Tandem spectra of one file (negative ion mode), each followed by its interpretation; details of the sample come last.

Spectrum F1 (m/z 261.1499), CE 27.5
50.9725/0.9, 52.0832/0.9, 57.0344/1.3 C3H5O-, 110.9388/1.0, 140.9192/1.1, 164.0717/2.0, 165.0749/2.2, 173.0608/1.7 C11H9O2-, 183.1179/12.1 C14H15-, 199.1497/21.1 C15H19-, 201.1288/1.5 C14H17O-, 217.0503/4.8, 217.1600/7.0 C15H21O-, 245.1054/1.2, 261.1498/100.0 precursor
-> Ion C16H21O3-, likely [M-H]- of C16H22O3; structure open. (p = 0.93).
Candidates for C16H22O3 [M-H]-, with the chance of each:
C=C1C(=O)OC2CC(C)C3CC=C(C)C3(C)C(O)C12 (12%)
C=C1C(=O)OC2C1CCC(C)(C)C1(O)CC=C(C)C21 (8%)
C=C1C(=O)OC2C1CCC(C)(O)C1(C)CC=C(C)C21 (4%)
none of these (76%)

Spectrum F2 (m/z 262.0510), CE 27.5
55.0116/0.7, 64.9268/0.7, 160.0934/0.8, 205.0539/1.1, 206.0603/3.3, 215.9688/0.8, 216.0457/6.9, 222.0564/4.8, 233.0484/66.8, 234.0558/35.6 C15H8NO2-, 260.0360/9.1, 262.0511/100.0 precursor
-> Composition C16H8NO3-; not identified further. (p = 1.00).

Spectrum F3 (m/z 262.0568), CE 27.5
70.0297/1.3, 71.0136/1.1, 72.0091/3.6, 96.0090/31.3 C4H2NO2-, 96.0457/1.2, 96.9928/1.0, 102.0559/16.6 C4H8NO2-, 112.0768/2.1, 114.0195/7.6 C4H4NO3-, 115.0037/1.1, 128.0353/100.0 C5H6NO3-, 138.0563/1.3, 146.0459/45.4 C5H8NO4-, 156.0664/1.7, 158.0456/6.5 C6H8NO4-, 182.0452/1.9, 200.0569/1.4, 202.0358/1.7, 226.0356/19.4 C9H8NO6-, 244.0464/22.1 C9H10NO7-, 262.0566/5.8 precursor
-> Ion C9H12NO8-, likely [M-H]- of C9H13NO8; structure open. Likely class: Carboxylic acids and derivatives. (p = 0.98).

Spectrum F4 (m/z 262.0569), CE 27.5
59.0137/1.3, 70.0296/1.2, 72.9929/1.4, 84.0456/1.0, 96.0091/39.7 C4H2NO2-, 97.0127/1.1, 102.0559/10.7 C4H8NO2-, 110.0243/3.6, 112.0766/4.0 C6H10NO-, 114.0193/6.9 C4H4NO3-, 128.0354/100.0 C5H6NO3-, 138.0550/1.1, 146.0461/20.8 C5H8NO4-, 170.0460/1.4, 182.0461/4.6 C8H8NO4-, 188.0563/1.1, 200.0571/1.6, 226.0360/21.8 C9H8NO6-, 226.0564/1.8, 244.0462/22.3 C9H10NO7-, 244.0680/1.3, 262.0580/1.2 precursor
-> Ion C9H12NO8-, likely [M-H]- of C9H13NO8; structure open. Likely class: Carboxylic acids and derivatives. (p = 0.98).

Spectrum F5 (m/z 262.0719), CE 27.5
56.9403/1.0, 64.9857/1.0, 71.0137/13.8 C3H3O2-, 115.0037/30.4 C4H3O4-, 128.0354/1.3, 131.0502/10.4 C9H7O-, 146.0612/100.0 C9H8NO-, 147.0453/16.9 C9H7O2-, 156.0821/7.6 C11H10N-, 174.0922/6.0 C11H12NO-, 188.1006/1.5, 200.0720/10.6 C12H10NO2-, 218.0497/1.3, 218.0824/57.9 C12H12NO3-, 262.0722/79.7 precursor
-> Composition C13H12NO5-; not identified further. Likely class: Carboxylic acids and derivatives. (p = 1.00).

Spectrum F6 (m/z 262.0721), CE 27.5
72.0091/1.1, 73.0294/1.2, 82.0298/1.2, 96.0091/7.7 C4H2NO2-, 97.0122/1.5, 109.0169/100.0 C5H3NO2-•, 114.0197/6.3 C4H4NO3-, 118.0664/2.0, 127.0273/4.0, 147.0456/1.9, 147.0816/1.0, 164.0719/3.8, 173.0601/1.2, 174.0930/1.2, 175.0765/1.4, 176.0351/1.9, 176.0719/7.0 C10H10NO2-, 200.0719/5.5 C12H10NO2-, 202.0507/1.2, 218.0817/1.1, 244.0618/39.3 C13H10NO4-, 262.0720/7.6 precursor
-> Ion C13H12NO5-, likely [M-H]- of C13H13NO5; structure open. Likely class: Carboxylic acids and derivatives. (p = 0.97).

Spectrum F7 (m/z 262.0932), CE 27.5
59.0139/2.2, 75.0086/2.1, 84.0453/18.2 C4H6NO-, 86.0248/4.0 C3H4NO2-, 87.0085/13.5 C3H3O3-, 88.0402/19.2 C3H6NO2-, 89.0244/39.7 C3H5O3-, 102.0559/8.6 C4H8NO2-, 104.0351/10.1 C3H6NO3-, 110.0610/8.2 C6H8NO-, 112.0403/2.8, 126.0557/18.5 C6H8NO2-, 128.0717/39.6 C6H10NO2-, 130.0875/3.8, 136.8778/1.9, 156.0673/2.3, 164.0717/10.0 C9H10NO2-, 172.0616/100.0 C7H10NO4-, 174.0770/38.7 C7H12NO4-, 176.0562/2.6, 190.0722/79.8 C7H12NO5-, 262.0934/78.4 precursor
-> Ion C10H16NO7-, likely [M-H]- of C10H17NO7; structure open. (p = 0.99).

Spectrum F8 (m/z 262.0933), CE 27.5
84.0454/19.4 C4H6NO-, 86.0613/3.3, 87.0087/10.0 C3H3O3-, 88.0403/17.0 C3H6NO2-, 89.0244/49.9 C3H5O3-, 102.0559/9.6 C4H8NO2-, 104.0355/13.2 C3H6NO3-, 110.0610/8.4 C6H8NO-, 112.0403/10.9 C5H6NO2-, 114.0560/4.2 C5H8NO2-, 126.0561/19.1 C6H8NO2-, 128.0351/3.1, 128.0717/42.1 C6H10NO2-, 130.0510/52.0 C5H8NO3-, 130.0874/9.8 C6H12NO2-, 156.0663/2.7, 172.0616/100.0 C7H10NO4-, 172.0981/2.7, 174.0772/44.1 C7H12NO4-, 190.0724/80.3 C7H12NO5-, 244.0821/3.4, 262.0933/87.3 precursor
-> Ion C10H16NO7-, likely [M-H]- of C10H17NO7; structure open. (p = 0.99).

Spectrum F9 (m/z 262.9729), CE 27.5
59.0137/2.8, 71.0137/1.1, 78.9590/92.7 O3P-, 96.9695/43.6 H2O4P-, 101.0246/1.1, 164.9960/4.3 C4H6O5P-, 262.9729/100.0 precursor
-> Ion C4H9O9P2-, likely [M-H]- of C4H10O9P2; structure open. (p = 0.96).
Candidates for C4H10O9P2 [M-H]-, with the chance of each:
O=P1(O)OCC(O)C(CO)OP(=O)(O)O1 (6%)
O=P(O)(O)OCC1OC1COP(=O)(O)O (in silico) (5%)
[(3S,4S)-4-phosphonooxyoxolan-3-yl] dihydrogen phosphate, O=P(O)(O)OC1COCC1OP(=O)(O)O (5%)
none of these (84%)

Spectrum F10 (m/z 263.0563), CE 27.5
59.0139/6.3 C2H3O2-, 71.0138/5.9 C3H3O2-, 73.0295/2.3, 78.9593/1.0, 85.0296/2.5, 89.0245/2.6, 101.0244/5.6 C4H5O3-, 108.0223/1.9, 109.0295/100.0 C6H5O2-, 113.0243/3.3, 119.0350/1.0, 161.0456/1.6, 263.0563/85.5 precursor
-> Ion C13H11O6-, likely [M-H]- of C13H12O6; structure open. (p = 0.96).
Candidates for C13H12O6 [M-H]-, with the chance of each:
4-(3,4-dihydroxybenzoyl)-5-hydroxycyclohexane-1,3-dione, O=C1CC(=O)C(C(=O)c2ccc(O)c(O)c2)C(O)C1 (9%)
O=C1OCCC1OC(=O)C1COc2ccccc2O1 (5%)
none of these (86%)

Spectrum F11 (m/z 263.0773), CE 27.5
59.0138/8.1 C2H3O2-, 71.0138/7.4 C3H3O2-, 71.0501/1.8, 75.0088/3.8, 80.9652/2.6, 85.0294/9.8 C4H5O2-, 89.0245/3.4, 97.0294/21.5 C5H5O2-, 99.0088/2.4, 101.0244/6.9 C4H5O3-, 113.0246/2.4, 115.0035/1.1, 115.0400/100.0 C5H7O3-, 129.0191/1.0, 147.0301/5.5 C5H7O5-, 161.0461/1.2, 165.0405/4.0 C5H9O6-, 173.0459/1.8, 263.0769/10.7 precursor
-> Ion C10H15O8-, likely [M-H]- of C10H16O8; structure open. (p = 0.93).

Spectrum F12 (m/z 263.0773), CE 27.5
57.0344/1.3, 59.0138/24.7 C2H3O2-, 71.0138/20.2 C3H3O2-, 71.0502/2.4, 73.0294/5.1 C3H5O2-, 75.0086/4.9 C2H3O3-, 83.0138/3.3, 85.0295/17.4 C4H5O2-, 89.0244/10.0 C3H5O3-, 95.0138/1.3, 97.0295/21.1 C5H5O2-, 99.0088/5.0 C4H3O3-, 101.0244/20.0 C4H5O3-, 113.0245/11.5 C5H5O3-, 115.0400/100.0 C5H7O3-, 119.0350/4.5 C4H7O4-, 129.0193/3.8, 147.0300/10.2 C5H7O5-, 161.0456/7.0 C6H9O5-, 165.0406/2.9, 263.0772/17.8 precursor
-> Ion C10H15O8-, likely [M-H]- of C10H16O8; structure open. (p = 0.93).

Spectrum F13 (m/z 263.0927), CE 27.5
59.0138/12.6 C2H3O2-, 71.0138/10.8 C3H3O2-, 73.0294/5.3 C3H5O2-, 85.0294/8.1 C4H5O2-, 89.0243/4.0 C3H5O3-, 101.0243/9.7 C4H5O3-, 113.0244/5.0 C5H5O3-, 133.0296/10.9 C8H5O2-, 134.0375/12.7 C8H6O2-•, 135.0452/41.5 C8H7O2-, 138.0688/4.2, 139.0767/6.0 C8H11O2-, 151.0768/10.4 C9H11O2-, 153.0925/5.2, 161.0245/96.0 C9H5O3-, 161.0458/3.8, 178.0269/2.5, 179.0352/9.3 C9H7O4-, 201.1291/7.7, 204.1157/11.7, 219.1389/13.8, 263.0927/100.0 precursor
-> Composition C14H15O5-; not identified further. Likely class: Cinnamic acids and derivatives. (p = 0.99).

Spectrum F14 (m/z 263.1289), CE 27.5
59.0138/39.9 C2H3O2-, 71.0138/29.9 C3H3O2-, 73.0294/10.9 C3H5O2-, 83.0136/5.3 C4H3O2-, 83.0503/2.4 C5H7O-, 85.0293/15.6 C4H5O2-, 89.0244/12.1 C3H5O3-, 93.0345/6.9 C6H5O-, 95.0138/2.3 C5H3O2-, 95.0500/10.0 C6H7O-, 101.0243/30.7 C4H5O3-, 113.0243/17.0 C5H5O3-, 119.0352/2.9 C4H7O4-, 119.0502/3.4 C8H7O-, 121.0660/2.5 C8H9O-, 161.0452/10.7, 191.1457/5.5, 201.1290/11.9 C14H17O-, 219.1390/3.4 C14H19O2-, 235.1338/3.3 C14H19O3-, 245.1184/5.8 C15H17O3-, 263.1296/100.0 precursor
-> Ion C15H19O4-, likely [M-H]- of C15H20O4; structure open. (p = 0.96).

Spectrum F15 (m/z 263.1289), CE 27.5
55.0187/4.2 C3H3O-, 57.0345/3.1 C3H5O-, 59.0138/60.5 C2H3O2-, 71.0138/56.2 C3H3O2-, 73.0295/19.6 C3H5O2-, 83.0139/14.1 C4H3O2-, 85.0294/23.7 C4H5O2-, 89.0244/16.7 C3H5O3-, 97.0290/5.6 C5H5O2-, 99.0088/3.9 C4H3O3-, 101.0244/53.5 C4H5O3-, 101.0607/15.6 C5H9O2-, 113.0245/31.4 C5H5O3-, 119.0350/8.6 C4H7O4-, 121.1025/3.1 C9H13-, 159.0298/3.5, 161.0455/19.0, 162.0684/12.2 C10H10O2-•, 175.1491/10.5 C13H19-, 219.1391/35.8 C14H19O2-, 245.1179/11.0 C15H17O3-, 263.1288/100.0 precursor
-> Ion C15H19O4-, likely [M-H]- of C15H20O4; structure open. (p = 0.99).

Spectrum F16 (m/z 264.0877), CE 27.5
59.0137/2.9, 71.0137/3.1, 72.0091/4.8 C2H2NO2-, 72.0455/14.1 C3H6NO-, 82.0298/71.1 C4H4NO-, 91.0552/9.8 C7H7-, 98.0247/92.1 C4H4NO2-, 100.0403/21.5 C4H6NO2-, 111.0328/27.1 C5H5NO2-•, 119.0500/51.4 C8H7O-, 136.0768/91.5 C8H10NO-, 147.0452/30.5 C9H7O2-, 164.0717/98.6 C9H10NO2-, 184.0766/36.3 C12H10NO-, 184.1341/4.6, 192.0667/3.3, 202.0876/55.2 C12H12NO2-, 218.0829/9.3 C12H12NO3-, 220.0981/30.7 C12H14NO3-, 228.1244/35.3, 246.0773/56.9 C13H12NO4-, 264.0875/100.0 precursor
-> Composition C13H14NO5-; not identified further. (p = 1.00).

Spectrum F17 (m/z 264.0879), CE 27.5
59.0138/2.1, 71.0137/4.7 C3H3O2-, 72.0455/21.3 C3H6NO-, 82.0298/100.0 C4H4NO-, 85.0297/1.3, 98.0247/38.3 C4H4NO2-, 100.0405/61.6 C4H6NO2-, 101.0243/1.7, 119.0501/50.6 C8H7O-, 136.0768/1.5, 151.8671/1.0, 192.1032/10.3 C11H14NO2-, 218.0822/11.9 C12H12NO3-, 220.0980/28.3 C12H14NO3-, 264.0879/82.8 precursor
-> Composition C13H14NO5-; not identified further. (p = 1.00).

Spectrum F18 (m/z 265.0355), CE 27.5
133.0296/1.3, 177.0559/1.6, 206.0222/100.0 C10H6O5-•, 221.0456/39.1 C11H9O5-, 265.0354/22.6 precursor
-> Ion C12H9O7-, likely [M-H]- of C12H10O7; structure open. (p = 0.93).
Candidates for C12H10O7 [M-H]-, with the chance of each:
CC(C)c1c(O)c(O)c(C(=O)O)c2c1C(=O)OC2=O (15%)
7-hydroxy-6,8-dimethoxy-2-oxochromene-3-carboxylic acid, COc1cc2cc(C(=O)O)c(=O)oc2c(OC)c1O (7%)
5,6-dimethoxy-1-benzofuran-2,3-dicarboxylic acid, COc1cc2oc(C(=O)O)c(C(=O)O)c2cc1OC (7%)
none of these (71%)

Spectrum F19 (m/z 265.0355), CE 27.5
119.0500/1.1, 124.0168/1.0, 145.0299/1.7, 161.0605/1.0, 163.0404/1.0, 206.0221/100.0 C10H6O5-•, 221.0456/39.4 C11H9O5-, 265.0355/20.8 precursor
-> Ion C12H9O7-, likely [M-H]- of C12H10O7; structure open. (p = 0.95).
Candidates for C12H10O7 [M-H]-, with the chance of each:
7-hydroxy-6,8-dimethoxy-2-oxochromene-3-carboxylic acid, COc1cc2cc(C(=O)O)c(=O)oc2c(OC)c1O (11%)
methyl 3-hydroxy-7-methoxy-2,4-dioxochromene-3-carboxylate, COC(=O)C1(O)C(=O)Oc2cc(OC)ccc2C1=O (5%)
5-ethoxy-6-methoxy-1,3-dioxo-2-benzofuran-4-carboxylic acid, CCOc1c(OC)cc2c(c1C(=O)O)C(=O)OC2=O (5%)
none of these (79%)

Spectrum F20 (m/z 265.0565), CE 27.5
59.0138/9.2 C2H3O2-, 71.0137/40.4 C3H3O2-, 73.0296/1.6, 85.0293/1.2, 89.0246/9.0 C3H5O3-, 115.0036/100.0 C4H3O4-, 163.0394/2.0, 168.0438/1.0, 190.0269/1.6, 221.0819/4.3, 232.0368/3.8, 247.0612/6.4, 265.0552/36.7 precursor
-> Ion C9H13O9-, likely [M-H]- of C9H14O9; structure open. (p = 0.99).
Candidates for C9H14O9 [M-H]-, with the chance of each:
O=C(O)CC(OC1OCC(O)C(O)C1O)C(=O)O (in silico) (9%)
O=C(O)CC(OC1OC(CO)C(O)C1O)C(=O)O (in silico) (8%)
none of these (83%)

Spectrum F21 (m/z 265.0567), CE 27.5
59.0137/3.7, 71.0138/43.2 C3H3O2-, 89.0244/9.4 C3H5O3-, 111.0088/2.0, 115.0036/100.0 C4H3O4-, 265.0567/38.7 precursor
-> Ion C9H13O9-, likely [M-H]- of C9H14O9; structure open. (p = 0.99).
Candidates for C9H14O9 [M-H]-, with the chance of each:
O=C(O)CC(OC1OCC(O)C(O)C1O)C(=O)O (in silico) (9%)
O=C(O)CC(OC1OC(CO)C(O)C1O)C(=O)O (in silico) (8%)
none of these (83%)

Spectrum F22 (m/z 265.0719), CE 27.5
107.0501/4.7, 133.0297/2.5, 134.0371/11.4, 135.0452/19.5 C8H7O2-, 162.0323/6.7, 163.0401/69.0 C9H7O3-, 166.0269/6.3, 177.0557/24.3 C10H9O3-, 178.0634/9.3, 181.0507/2.2, 190.0273/34.7 C10H6O4-•, 191.0353/57.9 C10H7O4-, 203.1085/2.3, 205.0510/25.4 C11H9O4-, 206.0586/100.0 C11H10O4-•, 207.0300/48.9 C10H7O5-, 221.0820/88.4 C12H13O4-, 221.1162/2.6, 222.0531/2.9, 235.0250/34.7 C11H7O6-, 250.0481/54.0 C12H10O6-•, 265.0718/68.3 precursor
-> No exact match. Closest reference: Sinapic acid, COc1cc(C=CC(=O)O)cc(OC)c1O ([M-H]- 223.0612), shifted by +42.0106 (+C2H2O). 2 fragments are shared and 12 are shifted. So [M-H]- of C13H14O6. Probably an acetyl group added; the site is not known. The formula is firmer than the structure. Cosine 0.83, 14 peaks.

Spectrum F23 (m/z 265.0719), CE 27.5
59.0138/2.3, 107.0501/8.0 C7H7O-, 134.0374/13.2 C8H6O2-•, 135.0454/16.8 C8H7O2-, 162.0316/4.3, 163.0400/59.7 C9H7O3-, 175.0036/2.3, 177.0558/23.9 C10H9O3-, 178.0637/10.5 C10H10O3-•, 181.0510/4.5 C9H9O4-, 190.0274/30.8 C10H6O4-•, 191.0349/47.3 C10H7O4-, 205.0508/26.5 C11H9O4-, 206.0585/97.6 C11H10O4-•, 207.0302/50.5 C10H7O5-, 221.0605/3.2, 221.0818/100.0 C12H13O4-, 221.1027/4.1, 222.0528/3.3, 235.0248/32.8 C11H7O6-, 250.0483/70.7 C12H10O6-•, 265.0723/70.6 precursor
-> Composition C13H13O6-; not identified further. (p = 1.00).

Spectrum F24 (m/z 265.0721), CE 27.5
59.0138/7.8 C2H3O2-, 71.0137/4.9 C3H3O2-, 134.0374/21.8 C8H6O2-•, 135.0454/25.6 C8H7O2-, 145.0297/13.5 C9H5O2-, 149.0604/6.6 C9H9O2-, 153.0188/5.5 C7H5O4-, 163.0401/79.6 C9H7O3-, 177.0557/26.8 C10H9O3-, 178.0273/6.0, 178.0632/7.3, 190.0276/33.9 C10H6O4-•, 191.0356/50.6 C10H7O4-, 193.0509/21.8 C10H9O4-, 203.0721/5.3 C12H11O3-, 205.0506/34.1 C11H9O4-, 206.0586/93.6 C11H10O4-•, 207.0302/46.0 C10H7O5-, 221.0825/100.0 C12H13O4-, 222.0530/8.5, 235.0254/25.7 C11H7O6-, 250.0470/36.8
-> Composition C13H13O6-; not identified further. (p = 1.00).

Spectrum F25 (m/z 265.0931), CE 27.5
57.0341/1.9 C3H5O-, 59.0138/100.0 C2H3O2-, 71.0138/45.0 C3H3O2-, 73.0295/10.5 C3H5O2-, 85.0295/11.7 C4H5O2-, 87.0089/2.3 C3H3O3-, 89.0244/70.5 C3H5O3-, 95.0137/2.7 C5H3O2-, 101.0242/25.5 C4H5O3-, 103.0405/2.5 C4H7O3-, 111.0091/2.4, 113.0242/21.7 C5H5O3-, 119.0348/28.2 C4H7O4-, 143.0345/3.3 C6H7O4-, 145.0135/2.7, 149.0454/3.8, 179.0566/2.9, 191.0564/2.9, 265.0935/47.6 precursor
-> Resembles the [M-H]- spectrum of 2-methylidene-4-[(2R,3R,4S,5S,6R)-3,4,5-trihydroxy-6-(hydroxymethyl)oxan-2-yl]oxybutanoic acid (C=C(CCOC1OC(CO)C(O)C(O)C1O)C(=O)O, m/z 277.0929); the precursor differs by -C. 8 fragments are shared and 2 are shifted. So [M-H]- of C10H18O8. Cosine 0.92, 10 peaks.

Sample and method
Study organism: Coptis chinensis
Instrument: Q Exactive
Data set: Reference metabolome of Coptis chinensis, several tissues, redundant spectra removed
